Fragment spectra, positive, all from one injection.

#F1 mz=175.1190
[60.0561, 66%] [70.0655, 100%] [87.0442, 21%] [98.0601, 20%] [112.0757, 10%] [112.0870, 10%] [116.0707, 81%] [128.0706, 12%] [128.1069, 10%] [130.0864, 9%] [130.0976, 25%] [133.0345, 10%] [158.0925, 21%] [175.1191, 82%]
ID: The ion is C6H15N4O2+. Class: Carboxylic acids and derivatives. Possibly formed in the source. It comes off at 0.3 min.
Annotated peaks: 70.0655: C4H8N+; 87.0442: C4H7O2+; 98.0601: C5H8NO+; 112.0870: C5H10N3+; 116.0707: C5H10NO2+; 130.0976: C5H12N3O+; 158.0925: C6H12N3O2+; 175.1191: precursor

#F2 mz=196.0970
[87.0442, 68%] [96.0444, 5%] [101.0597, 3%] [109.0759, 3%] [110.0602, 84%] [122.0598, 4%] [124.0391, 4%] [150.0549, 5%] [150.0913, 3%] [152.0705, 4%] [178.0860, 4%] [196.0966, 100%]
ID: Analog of Acetaminophen (CC(=O)Nc1ccc(O)cc1); mass difference +44.0262, +C2H4O. That gives C10H13NO3 ([M+H]+). The link is tentative. It comes off at 0.4 min.
Annotated peaks: 87.0442: C4H7O2+; 110.0602: C6H8NO+; 152.0705: C8H10NO2+; 178.0860: C10H12NO2+; 196.0966: precursor

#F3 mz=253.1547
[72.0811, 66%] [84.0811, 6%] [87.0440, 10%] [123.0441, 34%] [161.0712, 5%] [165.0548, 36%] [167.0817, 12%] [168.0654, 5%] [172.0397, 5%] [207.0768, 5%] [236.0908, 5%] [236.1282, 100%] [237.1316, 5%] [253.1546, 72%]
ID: The ion is C13H21N2O3+. It comes off at 0.5 min.
Annotated peaks: 72.0811: C4H10N+; 84.0811: C5H10N+; 87.0440: C4H7O2+; 123.0441: C7H7O2+; 165.0548: C9H9O3+; 167.0817: C8H11N2O2+; 168.0654: C8H10NO3+; 236.1282: C13H18NO3+; 253.1546: precursor

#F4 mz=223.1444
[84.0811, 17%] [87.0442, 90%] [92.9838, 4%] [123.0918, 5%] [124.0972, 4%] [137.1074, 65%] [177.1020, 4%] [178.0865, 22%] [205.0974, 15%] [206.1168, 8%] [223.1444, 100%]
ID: Best ion formula, uncertain: C12H19N2O2+. It comes off at 0.5 min.
Annotated peaks: 84.0811: C5H10N+; 87.0442: C4H7O2+; 123.0918: C7H11N2+; 137.1074: C8H13N2+; 177.1020: C10H13N2O+; 178.0865: C10H12NO2+; 223.1444: precursor

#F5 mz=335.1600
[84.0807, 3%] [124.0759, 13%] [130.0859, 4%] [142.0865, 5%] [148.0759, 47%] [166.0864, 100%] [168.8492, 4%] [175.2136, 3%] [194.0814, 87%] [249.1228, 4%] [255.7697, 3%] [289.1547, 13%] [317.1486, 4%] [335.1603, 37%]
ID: The ion is C17H23N2O5+. It comes off at 2.9 min.
Annotated peaks: 124.0759: C7H10NO+; 142.0865: C7H12NO2+; 148.0759: C9H10NO+; 166.0864: C9H12NO2+; 194.0814: C10H12NO3+; 249.1228: C13H17N2O3+; 289.1547: C16H21N2O3+; 335.1603: precursor

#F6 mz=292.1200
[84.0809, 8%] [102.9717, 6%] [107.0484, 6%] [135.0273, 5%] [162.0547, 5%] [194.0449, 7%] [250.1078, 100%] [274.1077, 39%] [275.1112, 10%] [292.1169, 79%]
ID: Unknown. It comes off at 2.9 min.

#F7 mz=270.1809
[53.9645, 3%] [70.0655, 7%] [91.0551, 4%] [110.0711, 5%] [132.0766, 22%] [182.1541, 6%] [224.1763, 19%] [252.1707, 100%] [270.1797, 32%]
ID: Likely formula C13H23N3O3 ([M+H]+, ion C13H24N3O3+). It comes off at 3.0 min.
Annotated peaks: 70.0655: C4H8N+; 91.0551: C7H7+; 110.0711: C5H8N3+; 132.0766: C4H10N3O2+; 182.1541: C11H20NO+; 224.1763: C12H22N3O+; 252.1707: C13H22N3O2+; 270.1797: precursor

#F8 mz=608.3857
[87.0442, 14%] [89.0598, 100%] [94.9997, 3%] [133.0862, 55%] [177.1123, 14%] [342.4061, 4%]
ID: Best structure, with high confidence: HO-PEG13-OH, OCCOCCOCCOCCOCCOCCOCCOCCOCCOCCOCCOCCOCCO (C26H54O14, [M+NH4]+). Class: Organooxygen compounds. It comes off at 3.0 min.
Annotated peaks: 87.0442: C4H7O2+; 89.0598: C4H9O2+ from *CCOCCO; 133.0862: C6H13O3+ from *CCOCCOCCO; 177.1123: C8H17O4+ from *CCOCCOCCOCCO
Ranked candidates for C26H54O14 [M+NH4]+: HO-PEG13-OH, OCCOCCOCCOCCOCCOCCOCCOCCOCCOCCOCCOCCOCCO (0.97); other (0.03)

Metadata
Source: Mus musculus
MS platform: Q Exactive
Preparation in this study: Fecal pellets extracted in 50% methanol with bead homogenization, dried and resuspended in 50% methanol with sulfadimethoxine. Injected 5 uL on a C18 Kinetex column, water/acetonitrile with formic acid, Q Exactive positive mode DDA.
Latitude and longitude as deposited: 40.10 N, 107.25 W
Strain: C57BL/6N
Material: feces
Setting: chronic disruption of rhythms
Method: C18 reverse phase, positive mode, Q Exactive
Time: day 62
Social defeat: SHC
Treatment: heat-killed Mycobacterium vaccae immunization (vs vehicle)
Data set: ONR Primary - Stool
